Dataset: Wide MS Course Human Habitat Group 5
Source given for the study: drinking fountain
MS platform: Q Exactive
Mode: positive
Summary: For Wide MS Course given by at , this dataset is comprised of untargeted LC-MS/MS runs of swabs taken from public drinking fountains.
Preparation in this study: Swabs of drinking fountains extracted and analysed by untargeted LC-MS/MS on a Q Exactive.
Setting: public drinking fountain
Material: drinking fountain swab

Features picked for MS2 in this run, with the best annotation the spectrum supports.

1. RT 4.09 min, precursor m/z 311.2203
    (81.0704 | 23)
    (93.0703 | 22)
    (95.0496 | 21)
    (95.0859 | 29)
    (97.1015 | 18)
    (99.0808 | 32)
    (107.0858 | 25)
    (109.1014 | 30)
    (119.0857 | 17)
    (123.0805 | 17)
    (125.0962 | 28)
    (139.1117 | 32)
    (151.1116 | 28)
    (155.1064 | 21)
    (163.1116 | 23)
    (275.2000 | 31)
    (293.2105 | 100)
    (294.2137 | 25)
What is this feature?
The ion is C18H31O4+.
Peaks: m/z 293.2105 C18H29O3+; m/z 275.2000 C18H27O2+; m/z 163.1116 C11H15O+; m/z 155.1064 C9H15O2+; m/z 151.1116 C10H15O+; m/z 139.1117 C9H15O+; m/z 119.0857 C9H11+; m/z 109.1014 C8H13+; m/z 107.0858 C8H11+; m/z 99.0808 C6H11O+; m/z 97.1015 C7H13+; m/z 95.0859 C7H11+; m/z 95.0496 C6H7O+; m/z 93.0703 C7H9+; m/z 81.0704 C6H9+

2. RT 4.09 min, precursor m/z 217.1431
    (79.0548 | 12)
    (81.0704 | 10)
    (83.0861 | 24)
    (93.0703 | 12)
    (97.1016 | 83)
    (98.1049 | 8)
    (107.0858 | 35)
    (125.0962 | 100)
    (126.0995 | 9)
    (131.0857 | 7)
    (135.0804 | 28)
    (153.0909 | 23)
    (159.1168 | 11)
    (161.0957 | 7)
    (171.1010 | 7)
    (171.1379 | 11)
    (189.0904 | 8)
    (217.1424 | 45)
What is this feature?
The ion is C11H21O4+.
Peaks: m/z 217.1424 C11H21O4+ (precursor); m/z 171.1379 C10H19O2+; m/z 171.1010 C9H15O3+; m/z 131.0857 C10H11+; m/z 107.0858 C8H11+; m/z 97.1016 C7H13+; m/z 93.0703 C7H9+; m/z 83.0861 C6H11+; m/z 81.0704 C6H9+; m/z 79.0548 C6H7+

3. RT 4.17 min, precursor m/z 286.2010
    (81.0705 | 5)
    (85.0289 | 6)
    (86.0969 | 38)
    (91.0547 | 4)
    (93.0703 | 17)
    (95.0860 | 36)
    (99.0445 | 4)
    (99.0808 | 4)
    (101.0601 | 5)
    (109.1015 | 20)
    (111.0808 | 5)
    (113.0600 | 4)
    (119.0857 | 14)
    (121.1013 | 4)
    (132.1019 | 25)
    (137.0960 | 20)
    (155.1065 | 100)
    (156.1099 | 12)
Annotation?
The ion is C15H28NO4+. Class: Carboxylic acids and derivatives.
Peaks: m/z 155.1065 C9H15O2+; m/z 137.0960 C9H13O+; m/z 132.1019 C6H14NO2+; m/z 119.0857 C9H11+; m/z 111.0808 C7H11O+; m/z 109.1015 C8H13+; m/z 101.0601 C5H9O2+; m/z 99.0808 C6H11O+; m/z 95.0860 C7H11+; m/z 93.0703 C7H9+; m/z 91.0547 C7H7+; m/z 86.0969 C5H12N+; m/z 85.0289 C4H5O2+; m/z 81.0705 C6H9+

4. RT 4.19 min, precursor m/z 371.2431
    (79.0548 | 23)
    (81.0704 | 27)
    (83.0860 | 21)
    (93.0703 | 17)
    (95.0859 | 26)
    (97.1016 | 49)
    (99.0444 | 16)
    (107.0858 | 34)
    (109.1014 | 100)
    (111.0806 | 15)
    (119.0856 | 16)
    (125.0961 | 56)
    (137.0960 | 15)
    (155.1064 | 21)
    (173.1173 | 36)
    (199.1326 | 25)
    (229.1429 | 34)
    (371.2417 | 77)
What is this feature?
Formula C20H34O6 ([M+H]+), rings plus double bonds: 4. No structure assigned.
Peaks: m/z 371.2417 C20H35O6+ (precursor); m/z 229.1429 C12H21O4+; m/z 199.1326 C11H19O3+; m/z 173.1173 C9H17O3+; m/z 155.1064 C9H15O2+; m/z 137.0960 C9H13O+; m/z 119.0856 C9H11+; m/z 111.0806 C7H11O+; m/z 109.1014 C8H13+; m/z 107.0858 C8H11+; m/z 99.0444 C5H7O2+; m/z 97.1016 C7H13+; m/z 95.0859 C7H11+; m/z 93.0703 C7H9+; m/z 83.0860 C6H11+; m/z 81.0704 C6H9+; m/z 79.0548 C6H7+

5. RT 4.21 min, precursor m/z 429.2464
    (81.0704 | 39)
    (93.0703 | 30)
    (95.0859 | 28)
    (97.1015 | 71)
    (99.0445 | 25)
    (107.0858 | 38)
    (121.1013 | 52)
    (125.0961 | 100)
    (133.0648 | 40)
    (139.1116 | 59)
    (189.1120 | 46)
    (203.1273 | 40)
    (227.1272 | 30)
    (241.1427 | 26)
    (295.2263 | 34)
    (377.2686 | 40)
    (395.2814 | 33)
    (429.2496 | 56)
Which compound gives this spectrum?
The ion is C22H37O8+.
Peaks: m/z 429.2496 C22H37O8+ (precursor); m/z 295.2263 C18H31O3+; m/z 241.1427 C13H21O4+; m/z 227.1272 C12H19O4+; m/z 203.1273 C10H19O4+; m/z 189.1120 C9H17O4+; m/z 139.1116 C9H15O+; m/z 133.0648 C9H9O+; m/z 107.0858 C8H11+; m/z 99.0445 C5H7O2+; m/z 97.1015 C7H13+; m/z 95.0859 C7H11+; m/z 93.0703 C7H9+; m/z 81.0704 C6H9+

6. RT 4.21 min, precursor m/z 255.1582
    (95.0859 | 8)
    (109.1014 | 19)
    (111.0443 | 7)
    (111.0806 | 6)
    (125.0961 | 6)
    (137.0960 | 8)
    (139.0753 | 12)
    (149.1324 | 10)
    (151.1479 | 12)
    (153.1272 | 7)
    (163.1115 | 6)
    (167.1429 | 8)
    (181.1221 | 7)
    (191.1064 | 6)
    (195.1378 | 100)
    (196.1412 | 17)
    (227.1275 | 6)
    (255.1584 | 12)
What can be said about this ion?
The ion is C14H23O4+.
Peaks: m/z 255.1584 C14H23O4+ (precursor); m/z 227.1275 C12H19O4+; m/z 195.1378 C12H19O2+; m/z 191.1064 C12H15O2+; m/z 181.1221 C11H17O2+; m/z 167.1429 C11H19O+; m/z 163.1115 C11H15O+; m/z 153.1272 C10H17O+; m/z 151.1479 C11H19+; m/z 149.1324 C11H17+; m/z 139.0753 C8H11O2+; m/z 137.0960 C9H13O+; m/z 111.0806 C7H11O+; m/z 111.0443 C6H7O2+; m/z 109.1014 C8H13+; m/z 95.0859 C7H11+

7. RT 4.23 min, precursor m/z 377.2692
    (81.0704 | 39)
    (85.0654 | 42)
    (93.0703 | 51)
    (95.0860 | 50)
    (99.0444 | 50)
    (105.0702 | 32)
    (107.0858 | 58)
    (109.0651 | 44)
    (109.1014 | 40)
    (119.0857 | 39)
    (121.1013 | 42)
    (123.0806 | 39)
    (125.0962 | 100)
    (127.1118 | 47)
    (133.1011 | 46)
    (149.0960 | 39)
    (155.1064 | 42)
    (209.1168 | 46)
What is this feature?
Level 4: C23H37O4+.
Peaks: m/z 209.1168 C12H17O3+; m/z 155.1064 C9H15O2+; m/z 127.1118 C8H15O+; m/z 119.0857 C9H11+; m/z 109.1014 C8H13+; m/z 109.0651 C7H9O+; m/z 107.0858 C8H11+; m/z 105.0702 C8H9+; m/z 99.0444 C5H7O2+; m/z 95.0860 C7H11+; m/z 93.0703 C7H9+; m/z 85.0654 C5H9O+; m/z 81.0704 C6H9+

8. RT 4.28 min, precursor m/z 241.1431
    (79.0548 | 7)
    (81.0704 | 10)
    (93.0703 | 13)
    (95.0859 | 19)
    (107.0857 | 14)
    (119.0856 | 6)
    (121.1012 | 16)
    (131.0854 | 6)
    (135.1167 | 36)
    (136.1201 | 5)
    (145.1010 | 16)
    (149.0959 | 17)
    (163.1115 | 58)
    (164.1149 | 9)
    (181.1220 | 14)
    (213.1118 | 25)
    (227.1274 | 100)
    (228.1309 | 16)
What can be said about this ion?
The ion is C13H21O4+.
Peaks: m/z 227.1274 C12H19O4+; m/z 213.1118 C11H17O4+; m/z 181.1220 C11H17O2+; m/z 163.1115 C11H15O+; m/z 145.1010 C11H13+; m/z 135.1167 C10H15+; m/z 131.0854 C10H11+; m/z 119.0856 C9H11+; m/z 107.0857 C8H11+; m/z 95.0859 C7H11+; m/z 93.0703 C7H9+; m/z 81.0704 C6H9+; m/z 79.0548 C6H7+

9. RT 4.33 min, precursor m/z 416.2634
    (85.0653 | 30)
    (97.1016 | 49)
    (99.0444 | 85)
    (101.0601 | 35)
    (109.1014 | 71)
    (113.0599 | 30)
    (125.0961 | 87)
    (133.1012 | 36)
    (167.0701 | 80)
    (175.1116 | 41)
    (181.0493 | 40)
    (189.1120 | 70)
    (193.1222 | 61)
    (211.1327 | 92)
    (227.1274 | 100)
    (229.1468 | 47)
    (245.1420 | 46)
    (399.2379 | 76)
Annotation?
Ion C21H38NO7+, likely [M+NH4]+ of C21H34O7; structure open.
Peaks: m/z 399.2379 C21H35O7+; m/z 227.1274 C12H19O4+; m/z 211.1327 C12H19O3+; m/z 193.1222 C12H17O2+; m/z 189.1120 C9H17O4+; m/z 181.0493 C9H9O4+; m/z 175.1116 C12H15O+; m/z 167.0701 C9H11O3+; m/z 113.0599 C6H9O2+; m/z 109.1014 C8H13+; m/z 101.0601 C5H9O2+; m/z 99.0444 C5H7O2+; m/z 97.1016 C7H13+; m/z 85.0653 C5H9O+

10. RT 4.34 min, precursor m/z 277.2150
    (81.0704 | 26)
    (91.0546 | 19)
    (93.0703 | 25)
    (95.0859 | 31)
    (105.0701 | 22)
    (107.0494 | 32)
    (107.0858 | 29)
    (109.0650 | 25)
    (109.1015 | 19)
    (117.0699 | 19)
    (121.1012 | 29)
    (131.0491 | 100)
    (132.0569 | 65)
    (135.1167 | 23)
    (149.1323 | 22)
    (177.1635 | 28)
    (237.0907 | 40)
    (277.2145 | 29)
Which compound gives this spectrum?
The ion is C18H29O2+.
Peaks: m/z 277.2145 C18H29O2+ (precursor); m/z 177.1635 C13H21+; m/z 149.1323 C11H17+; m/z 135.1167 C10H15+; m/z 132.0569 C9H8O+•; m/z 131.0491 C9H7O+; m/z 117.0699 C9H9+; m/z 109.1015 C8H13+; m/z 109.0650 C7H9O+; m/z 107.0858 C8H11+; m/z 107.0494 C7H7O+; m/z 105.0701 C8H9+; m/z 95.0859 C7H11+; m/z 93.0703 C7H9+; m/z 91.0546 C7H7+; m/z 81.0704 C6H9+

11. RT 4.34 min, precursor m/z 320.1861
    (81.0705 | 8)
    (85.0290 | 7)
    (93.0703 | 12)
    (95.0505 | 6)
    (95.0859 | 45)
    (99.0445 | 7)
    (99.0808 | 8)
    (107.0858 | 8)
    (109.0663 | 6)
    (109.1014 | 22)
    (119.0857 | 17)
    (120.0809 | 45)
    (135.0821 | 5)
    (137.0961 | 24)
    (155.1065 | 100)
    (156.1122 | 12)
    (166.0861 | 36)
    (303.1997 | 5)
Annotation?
Ion C18H26NO4+, likely [M+H]+ of C18H25NO4; structure open.
Peaks: m/z 166.0861 C9H12NO2+; m/z 155.1065 C9H15O2+; m/z 137.0961 C9H13O+; m/z 120.0809 C8H10N+; m/z 119.0857 C9H11+; m/z 109.1014 C8H13+; m/z 107.0858 C8H11+; m/z 99.0808 C6H11O+; m/z 99.0445 C5H7O2+; m/z 95.0859 C7H11+; m/z 93.0703 C7H9+; m/z 85.0290 C4H5O2+; m/z 81.0705 C6H9+

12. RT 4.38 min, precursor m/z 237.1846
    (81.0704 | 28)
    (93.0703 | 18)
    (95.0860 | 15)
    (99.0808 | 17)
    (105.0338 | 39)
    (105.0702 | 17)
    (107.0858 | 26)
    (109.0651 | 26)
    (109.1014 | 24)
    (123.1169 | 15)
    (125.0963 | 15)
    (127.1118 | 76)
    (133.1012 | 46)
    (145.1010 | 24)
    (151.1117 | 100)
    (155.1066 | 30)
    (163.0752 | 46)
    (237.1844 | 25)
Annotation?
The ion is C15H25O2+.
Peaks: m/z 237.1844 C15H25O2+ (precursor); m/z 155.1066 C9H15O2+; m/z 151.1117 C10H15O+; m/z 127.1118 C8H15O+; m/z 123.1169 C9H15+; m/z 109.1014 C8H13+; m/z 109.0651 C7H9O+; m/z 107.0858 C8H11+; m/z 105.0702 C8H9+; m/z 105.0338 C7H5O+; m/z 99.0808 C6H11O+; m/z 95.0860 C7H11+; m/z 93.0703 C7H9+; m/z 81.0704 C6H9+

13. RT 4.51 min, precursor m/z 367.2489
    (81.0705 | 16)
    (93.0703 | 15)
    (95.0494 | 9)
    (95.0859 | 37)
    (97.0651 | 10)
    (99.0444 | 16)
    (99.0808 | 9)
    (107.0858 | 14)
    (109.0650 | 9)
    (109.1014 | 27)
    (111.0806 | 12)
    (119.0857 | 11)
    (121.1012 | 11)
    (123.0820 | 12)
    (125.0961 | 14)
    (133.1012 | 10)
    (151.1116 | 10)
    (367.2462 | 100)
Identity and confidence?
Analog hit: Sterebin A | CC(=O)C=CC1C(C)(O)C(O)C(O)C2C(C)(C)CCCC21C | [M+H]+ | delta +56.0262 | +C3H4O. (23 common, 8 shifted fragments) So [M+H]+ of C21H34O5. The link is tentative.
Peaks: m/z 367.2462 C21H35O5+ (precursor); m/z 151.1116 C10H15O+; m/z 119.0857 C9H11+; m/z 111.0806 C7H11O+; m/z 109.1014 C8H13+; m/z 109.0650 C7H9O+; m/z 107.0858 C8H11+; m/z 99.0444 C5H7O2+; m/z 97.0651 C6H9O+; m/z 95.0859 C7H11+; m/z 95.0494 C6H7O+; m/z 93.0703 C7H9+; m/z 81.0705 C6H9+

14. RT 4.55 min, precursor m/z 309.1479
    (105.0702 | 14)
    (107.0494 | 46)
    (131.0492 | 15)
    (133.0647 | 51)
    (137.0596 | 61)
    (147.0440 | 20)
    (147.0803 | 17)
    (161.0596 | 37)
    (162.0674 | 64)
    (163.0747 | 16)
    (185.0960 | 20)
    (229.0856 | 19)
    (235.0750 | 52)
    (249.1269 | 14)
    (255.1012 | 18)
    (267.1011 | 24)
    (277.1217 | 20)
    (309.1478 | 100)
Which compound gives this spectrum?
The ion is C20H21O3+.
Peaks: m/z 309.1478 C20H21O3+ (precursor); m/z 277.1217 C19H17O2+; m/z 267.1011 C17H15O3+; m/z 255.1012 C16H15O3+; m/z 249.1269 C18H17O+; m/z 235.0750 C16H11O2+; m/z 229.0856 C14H13O3+; m/z 185.0960 C13H13O+; m/z 163.0747 C10H11O2+; m/z 162.0674 C10H10O2+•; m/z 161.0596 C10H9O2+; m/z 147.0803 C10H11O+; m/z 147.0440 C9H7O2+; m/z 137.0596 C8H9O2+; m/z 133.0647 C9H9O+; m/z 131.0492 C9H7O+; m/z 107.0494 C7H7O+; m/z 105.0702 C8H9+

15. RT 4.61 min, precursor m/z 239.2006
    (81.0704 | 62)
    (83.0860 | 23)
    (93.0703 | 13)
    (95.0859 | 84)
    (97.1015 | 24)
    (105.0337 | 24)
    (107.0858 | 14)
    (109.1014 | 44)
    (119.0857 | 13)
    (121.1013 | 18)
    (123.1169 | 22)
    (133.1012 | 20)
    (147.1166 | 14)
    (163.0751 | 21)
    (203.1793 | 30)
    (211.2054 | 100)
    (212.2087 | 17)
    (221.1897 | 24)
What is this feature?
The ion is C15H27O2+.
Peaks: m/z 221.1897 C15H25O+; m/z 211.2054 C14H27O+; m/z 203.1793 C15H23+; m/z 123.1169 C9H15+; m/z 119.0857 C9H11+; m/z 109.1014 C8H13+; m/z 107.0858 C8H11+; m/z 97.1015 C7H13+; m/z 95.0859 C7H11+; m/z 93.0703 C7H9+; m/z 83.0860 C6H11+; m/z 81.0704 C6H9+

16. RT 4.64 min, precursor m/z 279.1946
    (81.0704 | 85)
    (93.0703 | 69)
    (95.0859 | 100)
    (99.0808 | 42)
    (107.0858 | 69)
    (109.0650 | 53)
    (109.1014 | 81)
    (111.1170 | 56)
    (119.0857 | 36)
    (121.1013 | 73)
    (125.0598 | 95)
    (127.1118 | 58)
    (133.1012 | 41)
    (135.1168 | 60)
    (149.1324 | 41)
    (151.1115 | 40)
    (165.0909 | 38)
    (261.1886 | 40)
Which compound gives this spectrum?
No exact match. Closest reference: b-Caryophyllene oxide, C=C1CCC2OC2(C)CCC2C1CC2(C)C ([M+H]+ 221.1900), shifted by +58.0055 (+C2H2O2). 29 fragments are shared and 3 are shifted. Formula C17H26O3, [M+H]+. The link is tentative.
Peaks: m/z 165.0909 C10H13O2+; m/z 151.1115 C10H15O+; m/z 149.1324 C11H17+; m/z 135.1168 C10H15+; m/z 125.0598 C7H9O2+; m/z 119.0857 C9H11+; m/z 111.1170 C8H15+; m/z 109.1014 C8H13+; m/z 109.0650 C7H9O+; m/z 107.0858 C8H11+; m/z 95.0859 C7H11+; m/z 93.0703 C7H9+; m/z 81.0704 C6H9+

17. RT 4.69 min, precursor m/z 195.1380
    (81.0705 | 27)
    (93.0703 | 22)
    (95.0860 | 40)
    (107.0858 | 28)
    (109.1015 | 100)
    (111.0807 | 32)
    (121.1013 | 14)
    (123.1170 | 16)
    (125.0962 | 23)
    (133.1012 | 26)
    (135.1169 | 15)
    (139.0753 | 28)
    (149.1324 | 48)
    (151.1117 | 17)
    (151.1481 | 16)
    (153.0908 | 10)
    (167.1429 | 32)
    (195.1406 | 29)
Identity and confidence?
The ion is C12H19O2+.
Peaks: m/z 167.1429 C11H19O+; m/z 151.1481 C11H19+; m/z 151.1117 C10H15O+; m/z 149.1324 C11H17+; m/z 139.0753 C8H11O2+; m/z 135.1169 C10H15+; m/z 123.1170 C9H15+; m/z 111.0807 C7H11O+; m/z 109.1015 C8H13+; m/z 107.0858 C8H11+; m/z 95.0860 C7H11+; m/z 93.0703 C7H9+; m/z 81.0705 C6H9+

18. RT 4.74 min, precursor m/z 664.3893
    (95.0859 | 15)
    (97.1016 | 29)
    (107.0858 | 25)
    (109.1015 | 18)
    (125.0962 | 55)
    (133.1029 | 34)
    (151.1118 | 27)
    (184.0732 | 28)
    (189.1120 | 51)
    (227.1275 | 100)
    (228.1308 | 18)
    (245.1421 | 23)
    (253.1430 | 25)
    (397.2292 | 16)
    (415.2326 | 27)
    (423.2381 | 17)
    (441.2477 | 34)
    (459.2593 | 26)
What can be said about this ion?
The ion is C32H58NO13+.
Peaks: m/z 459.2593 C23H39O9+; m/z 441.2477 C23H37O8+; m/z 415.2326 C21H35O8+; m/z 253.1430 C14H21O4+; m/z 245.1421 C15H19NO2+•; m/z 227.1275 C12H19O4+; m/z 189.1120 C9H17O4+; m/z 184.0732 C9H12O4+•; m/z 151.1118 C10H15O+; m/z 109.1015 C8H13+; m/z 107.0858 C8H11+; m/z 97.1016 C7H13+; m/z 95.0859 C7H11+

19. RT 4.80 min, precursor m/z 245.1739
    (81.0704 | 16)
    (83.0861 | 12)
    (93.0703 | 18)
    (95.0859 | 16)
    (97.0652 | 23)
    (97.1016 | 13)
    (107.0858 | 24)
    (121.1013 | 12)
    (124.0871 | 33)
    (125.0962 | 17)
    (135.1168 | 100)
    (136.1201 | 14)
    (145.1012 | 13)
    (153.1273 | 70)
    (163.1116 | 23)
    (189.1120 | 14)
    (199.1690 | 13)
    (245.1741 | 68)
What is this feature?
Ion C13H25O4+, likely [M+H]+ of C13H24O4; structure open.
Peaks: m/z 245.1741 C13H25O4+ (precursor); m/z 199.1690 C12H23O2+; m/z 189.1120 C9H17O4+; m/z 163.1116 C11H15O+; m/z 153.1273 C10H17O+; m/z 145.1012 C11H13+; m/z 135.1168 C10H15+; m/z 107.0858 C8H11+; m/z 97.1016 C7H13+; m/z 97.0652 C6H9O+; m/z 95.0859 C7H11+; m/z 93.0703 C7H9+; m/z 83.0861 C6H11+; m/z 81.0704 C6H9+

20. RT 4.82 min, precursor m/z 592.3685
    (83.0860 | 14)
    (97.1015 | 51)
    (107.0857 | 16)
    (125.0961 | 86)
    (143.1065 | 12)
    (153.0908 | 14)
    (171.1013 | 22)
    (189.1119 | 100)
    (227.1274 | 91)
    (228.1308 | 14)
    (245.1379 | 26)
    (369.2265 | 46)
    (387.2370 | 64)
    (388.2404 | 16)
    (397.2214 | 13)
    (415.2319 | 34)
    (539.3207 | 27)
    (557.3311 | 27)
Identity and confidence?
Ion C29H54NO11+, likely [M+NH4]+ of C29H50O11; structure open.
Peaks: m/z 557.3311 C29H49O10+; m/z 539.3207 C29H47O9+; m/z 415.2319 C21H35O8+; m/z 387.2370 C20H35O7+; m/z 369.2265 C20H33O6+; m/z 245.1379 C12H21O5+; m/z 227.1274 C12H19O4+; m/z 189.1119 C9H17O4+; m/z 171.1013 C9H15O3+; m/z 143.1065 C8H15O2+; m/z 107.0857 C8H11+; m/z 97.1015 C7H13+; m/z 83.0860 C6H11+

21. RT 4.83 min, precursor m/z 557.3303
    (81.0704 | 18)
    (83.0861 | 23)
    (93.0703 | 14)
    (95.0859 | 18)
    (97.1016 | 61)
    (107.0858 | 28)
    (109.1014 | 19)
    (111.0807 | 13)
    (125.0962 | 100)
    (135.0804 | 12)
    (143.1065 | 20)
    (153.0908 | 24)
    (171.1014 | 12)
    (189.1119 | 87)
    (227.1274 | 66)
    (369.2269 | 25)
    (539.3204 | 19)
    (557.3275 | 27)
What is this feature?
The ion is C29H49O10+. This ion alone may not settle the call.
Peaks: m/z 557.3275 C29H49O10+ (precursor); m/z 539.3204 C29H47O9+; m/z 369.2269 C20H33O6+; m/z 227.1274 C12H19O4+; m/z 189.1119 C9H17O4+; m/z 171.1014 C9H15O3+; m/z 143.1065 C8H15O2+; m/z 111.0807 C7H11O+; m/z 109.1014 C8H13+; m/z 107.0858 C8H11+; m/z 97.1016 C7H13+; m/z 95.0859 C7H11+; m/z 93.0703 C7H9+; m/z 83.0861 C6H11+; m/z 81.0704 C6H9+

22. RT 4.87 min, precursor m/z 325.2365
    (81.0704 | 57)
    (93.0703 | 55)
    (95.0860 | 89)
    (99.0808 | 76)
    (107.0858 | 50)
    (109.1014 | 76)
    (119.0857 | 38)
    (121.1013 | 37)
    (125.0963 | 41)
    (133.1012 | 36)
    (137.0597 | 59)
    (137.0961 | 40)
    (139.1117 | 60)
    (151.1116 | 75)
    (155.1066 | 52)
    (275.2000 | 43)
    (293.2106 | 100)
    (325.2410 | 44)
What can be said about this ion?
Best ion formula, uncertain: C19H33O4+. This ion alone may not settle the call.
Peaks: m/z 325.2410 C19H33O4+ (precursor); m/z 293.2106 C18H29O3+; m/z 275.2000 C18H27O2+; m/z 155.1066 C9H15O2+; m/z 151.1116 C10H15O+; m/z 139.1117 C9H15O+; m/z 137.0961 C9H13O+; m/z 137.0597 C8H9O2+; m/z 119.0857 C9H11+; m/z 109.1014 C8H13+; m/z 107.0858 C8H11+; m/z 99.0808 C6H11O+; m/z 95.0860 C7H11+; m/z 93.0703 C7H9+; m/z 81.0704 C6H9+

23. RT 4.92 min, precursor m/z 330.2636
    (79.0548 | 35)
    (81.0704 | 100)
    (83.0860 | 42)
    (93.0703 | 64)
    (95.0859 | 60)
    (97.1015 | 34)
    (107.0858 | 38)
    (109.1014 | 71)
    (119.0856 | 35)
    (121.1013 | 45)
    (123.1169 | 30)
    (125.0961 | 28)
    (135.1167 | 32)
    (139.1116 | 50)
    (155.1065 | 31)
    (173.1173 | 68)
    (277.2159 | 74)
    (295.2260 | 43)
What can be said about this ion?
Ion C18H36NO4+, likely [M+NH4]+ of C18H32O4; structure open.
Peaks: m/z 295.2260 C18H31O3+; m/z 277.2159 C18H29O2+; m/z 173.1173 C9H17O3+; m/z 155.1065 C9H15O2+; m/z 139.1116 C9H15O+; m/z 135.1167 C10H15+; m/z 123.1169 C9H15+; m/z 119.0856 C9H11+; m/z 109.1014 C8H13+; m/z 107.0858 C8H11+; m/z 97.1015 C7H13+; m/z 95.0859 C7H11+; m/z 93.0703 C7H9+; m/z 83.0860 C6H11+; m/z 81.0704 C6H9+; m/z 79.0548 C6H7+

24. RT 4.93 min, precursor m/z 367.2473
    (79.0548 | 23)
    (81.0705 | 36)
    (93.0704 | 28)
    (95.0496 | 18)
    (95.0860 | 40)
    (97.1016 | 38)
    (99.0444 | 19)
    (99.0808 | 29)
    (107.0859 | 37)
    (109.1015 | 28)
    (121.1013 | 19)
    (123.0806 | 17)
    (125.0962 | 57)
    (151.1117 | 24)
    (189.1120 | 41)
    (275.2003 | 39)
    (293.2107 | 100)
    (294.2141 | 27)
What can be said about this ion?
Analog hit: FA 18:2;O3 | [M+H-H2O]+ | delta +56.0262 | +C3H4O. (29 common, 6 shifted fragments) Ion formula C21H35O5+. The link is tentative.
Peaks: m/z 293.2107 C18H29O3+; m/z 275.2003 C18H27O2+; m/z 151.1117 C10H15O+; m/z 109.1015 C8H13+; m/z 107.0859 C8H11+; m/z 97.1016 C7H13+; m/z 95.0860 C7H11+; m/z 95.0496 C6H7O+; m/z 93.0704 C7H9+; m/z 81.0705 C6H9+; m/z 79.0548 C6H7+

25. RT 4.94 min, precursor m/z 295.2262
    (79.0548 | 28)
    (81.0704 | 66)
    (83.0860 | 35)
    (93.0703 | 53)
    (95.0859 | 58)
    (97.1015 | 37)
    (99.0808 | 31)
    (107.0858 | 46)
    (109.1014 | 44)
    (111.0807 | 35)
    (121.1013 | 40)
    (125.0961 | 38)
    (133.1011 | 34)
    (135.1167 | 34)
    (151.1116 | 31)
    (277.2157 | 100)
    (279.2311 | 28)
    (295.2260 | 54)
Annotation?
The ion is C18H31O3+.
Peaks: m/z 295.2260 C18H31O3+ (precursor); m/z 277.2157 C18H29O2+; m/z 151.1116 C10H15O+; m/z 135.1167 C10H15+; m/z 111.0807 C7H11O+; m/z 109.1014 C8H13+; m/z 107.0858 C8H11+; m/z 99.0808 C6H11O+; m/z 97.1015 C7H13+; m/z 95.0859 C7H11+; m/z 93.0703 C7H9+; m/z 83.0860 C6H11+; m/z 81.0704 C6H9+; m/z 79.0548 C6H7+

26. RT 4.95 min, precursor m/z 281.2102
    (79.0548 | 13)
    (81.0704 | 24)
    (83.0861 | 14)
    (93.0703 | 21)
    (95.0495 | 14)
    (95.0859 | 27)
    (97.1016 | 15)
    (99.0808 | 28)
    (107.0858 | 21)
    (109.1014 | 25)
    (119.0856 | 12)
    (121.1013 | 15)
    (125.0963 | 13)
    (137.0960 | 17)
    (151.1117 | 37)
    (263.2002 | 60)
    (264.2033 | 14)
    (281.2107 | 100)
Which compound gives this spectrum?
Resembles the [M+H]+ spectrum of 8-[3-oxo-2-[(E)-pent-2-enyl]cyclopenten-1-yl]octanoic acid (CCC=CCC1=C(CCCCCCCC(=O)O)CCC1=O, m/z 293.2111); the precursor differs by -C. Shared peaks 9, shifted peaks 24. That gives C17H28O3 ([M+H]+). Treat the relationship as a lead only.
Peaks: m/z 281.2107 C17H29O3+ (precursor); m/z 263.2002 C17H27O2+; m/z 151.1117 C10H15O+; m/z 137.0960 C9H13O+; m/z 119.0856 C9H11+; m/z 109.1014 C8H13+; m/z 107.0858 C8H11+; m/z 97.1016 C7H13+; m/z 95.0859 C7H11+; m/z 95.0495 C6H7O+; m/z 93.0703 C7H9+; m/z 83.0861 C6H11+; m/z 81.0704 C6H9+; m/z 79.0548 C6H7+

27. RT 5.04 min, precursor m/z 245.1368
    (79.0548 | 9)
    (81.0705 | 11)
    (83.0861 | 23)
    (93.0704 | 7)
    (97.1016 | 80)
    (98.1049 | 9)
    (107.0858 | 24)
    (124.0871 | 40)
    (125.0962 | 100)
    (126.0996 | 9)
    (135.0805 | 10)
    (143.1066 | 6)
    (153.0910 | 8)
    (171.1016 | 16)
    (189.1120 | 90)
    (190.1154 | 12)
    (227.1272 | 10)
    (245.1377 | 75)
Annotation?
The ion is C12H21O5+.
Peaks: m/z 245.1377 C12H21O5+ (precursor); m/z 227.1272 C12H19O4+; m/z 189.1120 C9H17O4+; m/z 171.1016 C9H15O3+; m/z 143.1066 C8H15O2+; m/z 107.0858 C8H11+; m/z 97.1016 C7H13+; m/z 93.0704 C7H9+; m/z 83.0861 C6H11+; m/z 81.0705 C6H9+; m/z 79.0548 C6H7+

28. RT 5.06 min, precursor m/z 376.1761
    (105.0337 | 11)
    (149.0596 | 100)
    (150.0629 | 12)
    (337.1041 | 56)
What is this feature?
Best structure, with high confidence: Triethylene glycol dibenzoate, O=C(OCCOCCOCCOC(=O)c1ccccc1)c1ccccc1 (C20H22O6, [M+NH4]+).
Ranked candidates for C20H22O6 [M+NH4]+: Triethylene glycol dibenzoate, O=C(OCCOCCOCCOC(=O)c1ccccc1)c1ccccc1 0.90; something else 0.10
Peaks: m/z 149.0596 C9H9O2+; m/z 105.0337 C7H5O+ benzoyl

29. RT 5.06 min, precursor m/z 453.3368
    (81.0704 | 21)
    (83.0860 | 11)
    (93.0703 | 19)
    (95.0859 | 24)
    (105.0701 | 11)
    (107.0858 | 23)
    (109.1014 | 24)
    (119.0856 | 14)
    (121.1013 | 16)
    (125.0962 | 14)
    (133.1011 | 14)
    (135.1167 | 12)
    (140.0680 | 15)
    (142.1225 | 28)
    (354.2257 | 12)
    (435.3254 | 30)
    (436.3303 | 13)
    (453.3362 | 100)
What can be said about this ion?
The ion is C30H45O3+.
Peaks: m/z 453.3362 C30H45O3+ (precursor); m/z 435.3254 C30H43O2+; m/z 135.1167 C10H15+; m/z 119.0856 C9H11+; m/z 109.1014 C8H13+; m/z 107.0858 C8H11+; m/z 105.0701 C8H9+; m/z 95.0859 C7H11+; m/z 93.0703 C7H9+; m/z 83.0860 C6H11+; m/z 81.0704 C6H9+
